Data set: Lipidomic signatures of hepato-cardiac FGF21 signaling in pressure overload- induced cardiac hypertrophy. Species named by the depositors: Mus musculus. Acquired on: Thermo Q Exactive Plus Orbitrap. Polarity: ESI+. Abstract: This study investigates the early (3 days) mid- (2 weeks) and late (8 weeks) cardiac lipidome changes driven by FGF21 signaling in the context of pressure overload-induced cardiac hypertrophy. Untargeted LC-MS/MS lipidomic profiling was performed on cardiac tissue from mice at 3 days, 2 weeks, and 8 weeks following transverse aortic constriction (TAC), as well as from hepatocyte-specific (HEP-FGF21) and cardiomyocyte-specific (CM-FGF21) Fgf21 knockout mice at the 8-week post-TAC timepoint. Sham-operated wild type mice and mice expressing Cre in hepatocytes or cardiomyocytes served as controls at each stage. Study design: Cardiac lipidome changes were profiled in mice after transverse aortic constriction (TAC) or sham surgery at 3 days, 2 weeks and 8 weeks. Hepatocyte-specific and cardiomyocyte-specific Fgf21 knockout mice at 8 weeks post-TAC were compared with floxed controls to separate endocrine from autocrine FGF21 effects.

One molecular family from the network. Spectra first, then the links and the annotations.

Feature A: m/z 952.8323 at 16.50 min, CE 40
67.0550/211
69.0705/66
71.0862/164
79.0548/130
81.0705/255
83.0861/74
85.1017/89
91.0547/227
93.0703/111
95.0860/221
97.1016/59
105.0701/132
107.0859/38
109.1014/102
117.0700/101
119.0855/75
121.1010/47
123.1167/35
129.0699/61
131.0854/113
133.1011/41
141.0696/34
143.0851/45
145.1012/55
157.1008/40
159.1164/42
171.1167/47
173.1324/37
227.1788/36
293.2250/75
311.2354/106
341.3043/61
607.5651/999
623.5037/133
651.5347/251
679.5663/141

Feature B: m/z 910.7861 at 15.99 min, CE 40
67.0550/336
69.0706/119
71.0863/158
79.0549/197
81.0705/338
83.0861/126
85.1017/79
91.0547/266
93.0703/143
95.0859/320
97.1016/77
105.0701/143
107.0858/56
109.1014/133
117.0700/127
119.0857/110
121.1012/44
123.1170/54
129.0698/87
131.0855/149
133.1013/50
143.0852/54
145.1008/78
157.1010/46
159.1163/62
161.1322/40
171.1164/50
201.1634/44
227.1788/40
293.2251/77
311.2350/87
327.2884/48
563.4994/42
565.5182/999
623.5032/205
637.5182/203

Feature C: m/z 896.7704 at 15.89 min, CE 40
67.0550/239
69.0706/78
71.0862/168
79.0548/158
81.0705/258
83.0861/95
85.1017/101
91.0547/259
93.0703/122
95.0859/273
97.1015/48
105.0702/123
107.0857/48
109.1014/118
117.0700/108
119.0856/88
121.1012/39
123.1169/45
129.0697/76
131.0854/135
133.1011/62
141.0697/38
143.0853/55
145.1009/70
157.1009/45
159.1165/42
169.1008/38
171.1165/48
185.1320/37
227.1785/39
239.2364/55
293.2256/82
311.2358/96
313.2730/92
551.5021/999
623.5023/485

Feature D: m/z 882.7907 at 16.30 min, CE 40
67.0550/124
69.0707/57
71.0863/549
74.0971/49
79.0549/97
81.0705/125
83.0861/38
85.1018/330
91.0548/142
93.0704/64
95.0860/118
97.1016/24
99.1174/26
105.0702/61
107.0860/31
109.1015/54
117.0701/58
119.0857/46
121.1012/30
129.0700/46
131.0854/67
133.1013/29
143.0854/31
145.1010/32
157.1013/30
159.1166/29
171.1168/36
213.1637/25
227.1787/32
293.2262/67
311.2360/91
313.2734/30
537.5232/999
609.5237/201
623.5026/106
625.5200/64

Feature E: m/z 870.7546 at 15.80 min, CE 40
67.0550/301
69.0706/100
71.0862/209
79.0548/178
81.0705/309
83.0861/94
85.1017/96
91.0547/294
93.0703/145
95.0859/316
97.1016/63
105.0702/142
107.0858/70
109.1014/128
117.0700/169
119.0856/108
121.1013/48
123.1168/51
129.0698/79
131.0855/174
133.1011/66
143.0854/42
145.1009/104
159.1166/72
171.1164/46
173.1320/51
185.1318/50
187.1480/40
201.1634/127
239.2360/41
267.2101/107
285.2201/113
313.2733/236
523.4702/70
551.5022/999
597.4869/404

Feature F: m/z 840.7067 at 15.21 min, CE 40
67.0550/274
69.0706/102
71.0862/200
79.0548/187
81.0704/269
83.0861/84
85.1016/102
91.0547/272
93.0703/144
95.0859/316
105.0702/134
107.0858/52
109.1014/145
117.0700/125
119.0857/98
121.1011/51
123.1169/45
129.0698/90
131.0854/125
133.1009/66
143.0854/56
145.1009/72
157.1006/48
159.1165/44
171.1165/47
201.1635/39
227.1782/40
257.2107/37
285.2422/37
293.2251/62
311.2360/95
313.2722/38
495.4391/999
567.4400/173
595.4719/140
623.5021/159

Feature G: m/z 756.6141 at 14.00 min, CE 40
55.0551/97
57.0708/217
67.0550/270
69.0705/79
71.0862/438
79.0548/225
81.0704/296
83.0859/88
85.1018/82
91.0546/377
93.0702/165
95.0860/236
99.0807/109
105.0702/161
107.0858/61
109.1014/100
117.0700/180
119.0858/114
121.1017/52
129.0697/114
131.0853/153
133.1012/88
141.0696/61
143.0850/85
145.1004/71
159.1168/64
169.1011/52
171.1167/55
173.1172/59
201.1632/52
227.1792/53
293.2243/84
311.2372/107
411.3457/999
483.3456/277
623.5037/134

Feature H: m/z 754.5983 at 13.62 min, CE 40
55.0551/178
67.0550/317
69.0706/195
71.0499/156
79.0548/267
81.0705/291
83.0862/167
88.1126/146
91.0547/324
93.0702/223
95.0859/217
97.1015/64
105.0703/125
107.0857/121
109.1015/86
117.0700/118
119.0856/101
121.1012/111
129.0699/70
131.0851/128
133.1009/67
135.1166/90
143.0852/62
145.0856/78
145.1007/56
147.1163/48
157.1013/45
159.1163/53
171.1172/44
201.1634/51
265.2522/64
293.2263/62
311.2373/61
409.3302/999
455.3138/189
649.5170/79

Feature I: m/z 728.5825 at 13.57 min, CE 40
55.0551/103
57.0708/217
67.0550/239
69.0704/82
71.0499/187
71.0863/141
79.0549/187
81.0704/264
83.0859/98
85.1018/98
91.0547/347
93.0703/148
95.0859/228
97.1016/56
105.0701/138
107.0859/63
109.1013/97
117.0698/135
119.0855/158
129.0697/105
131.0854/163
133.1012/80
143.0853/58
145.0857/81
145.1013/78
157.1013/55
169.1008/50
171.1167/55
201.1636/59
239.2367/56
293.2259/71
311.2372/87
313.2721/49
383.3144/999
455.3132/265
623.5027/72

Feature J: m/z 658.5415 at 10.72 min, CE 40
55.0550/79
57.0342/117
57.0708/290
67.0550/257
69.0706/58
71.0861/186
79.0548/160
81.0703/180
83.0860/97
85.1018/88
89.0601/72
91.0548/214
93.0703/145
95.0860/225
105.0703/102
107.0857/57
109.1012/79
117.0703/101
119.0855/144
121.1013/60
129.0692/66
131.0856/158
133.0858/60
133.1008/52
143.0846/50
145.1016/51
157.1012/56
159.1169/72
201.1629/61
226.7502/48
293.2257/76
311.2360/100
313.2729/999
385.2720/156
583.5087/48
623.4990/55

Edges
G - I: 28.0317 (+C2H4)
C - G: 140.1563 (+C10H20)
G - J: 98.0727 (+C6H10O)
H - I: 26.0158 (+C2H2)
C - E: 26.0159 (+C2H2)
C - F: 56.0637 (+C4H8)
B - C: 14.0157 (+CH2)
A - C: 56.0619 (+C4H8)
C - D: 13.9798 (+O -H2)

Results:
G: [M+NH4]+ of TG 44:6, C47H78O6 (rule-based lipid annotation).
I: Fragments: 383.3144 C23H43O4+, 95.0859 C7H11+, 91.0547 C7H7+, 81.0704 C6H9+, 67.0550 C5H7+, 57.0708 C4H9+. Ion formula probably C45H78NO6+.
C: Lipid: TG 54:6 (C57H98O6, [M+NH4]+).
J: C41H72NO5+; most likely C41H68O5 as [M+NH4]+. No structure assigned. Class: Glycerolipids.
H: Precursor ion composition C47H80NO6+; no structure assigned.
E: Lipid: TG 52:5 (C55H96O6, [M+NH4]+).
F: Lipid: TG 50:6 (C53H90O6, [M+NH4]+). Sum composition; the individual chains are not resolved.
B: triacylglycerol; TG 55:6; C58H100O6; [M+NH4]+. Sum composition; the individual chains are not resolved.
A: [M+NH4]+ of TG 58:6, C61H106O6 (rule-based lipid annotation). Only the total of carbons and double bonds is known.
D: Ion formula probably C57H104NO5+.
